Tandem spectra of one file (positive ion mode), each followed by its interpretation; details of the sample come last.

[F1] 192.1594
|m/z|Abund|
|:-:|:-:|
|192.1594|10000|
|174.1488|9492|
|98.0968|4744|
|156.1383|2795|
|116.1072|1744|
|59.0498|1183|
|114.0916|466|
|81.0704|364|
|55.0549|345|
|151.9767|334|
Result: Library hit: Triisopropanolamine; C9H21NO3; [M+H]+; CC(O)CN(CC(C)O)CC(C)O. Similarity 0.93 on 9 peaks. RT = 0.4 min.
Peak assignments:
59.0498 C3H7O+
81.0704 C6H9+
98.0968 C6H12N+ (loss of C3H10O3)
114.0916 C6H12NO+ (loss of C3H10O2)
116.1072 C6H14NO+ (loss of C3H8O2)
156.1383 C9H18NO+ (loss of 2 H2O)
174.1488 C9H20NO2+ (loss of H2O)
192.1594 C9H22NO3+ (precursor)

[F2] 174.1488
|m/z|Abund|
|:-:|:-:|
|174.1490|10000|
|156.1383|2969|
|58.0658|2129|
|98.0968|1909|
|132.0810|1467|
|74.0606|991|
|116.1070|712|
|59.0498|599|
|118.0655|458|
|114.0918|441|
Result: Composition C9H20NO2+; not identified further. RT = 0.4 min.
Candidates, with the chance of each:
Triisopropanolamine, CC(O)CN(CC(C)O)CC(C)O as [M+H-H2O]+ (0.30)
1-[1-hydroxypropyl(prop-2-enyl)amino]propan-1-ol, C=CCN(C(O)CC)C(O)CC as [M+H]+ (0.03)
none of these (0.67)
Peak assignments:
58.0658 C3H8N+
59.0498 C3H7O+
74.0606 C3H8NO+
98.0968 C6H12N+ (loss of C3H8O2)
114.0918 C6H12NO+ (loss of C3H8O)
116.1070 C6H14NO+ (loss of C3H6O)
156.1383 C9H18NO+ (loss of H2O)
174.1490 C9H20NO2+ (precursor)

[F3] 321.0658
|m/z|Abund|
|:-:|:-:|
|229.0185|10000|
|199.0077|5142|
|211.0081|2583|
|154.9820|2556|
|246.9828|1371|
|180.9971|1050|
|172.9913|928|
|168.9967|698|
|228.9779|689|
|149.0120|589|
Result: Not annotated. RT = 0.4 min

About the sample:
Sample origin: Synechococcus elongatus
MS platform: Q Exactive HF
Study design: Pulldown of small molecules binding E. coli CutA from cell extracts of Synechococcus elongatus delta cutA or E. coli wild type. Extracts were incubated with CutA or without protein (control), then extracted with ethyl acetate and analysed by LC-MS.
Sample: extract: ethyl acetate, resuspended in 50% methanol; treatment: incubated with E. coli CutA; genotype: cutA knockout; material: cell extract
Dataset: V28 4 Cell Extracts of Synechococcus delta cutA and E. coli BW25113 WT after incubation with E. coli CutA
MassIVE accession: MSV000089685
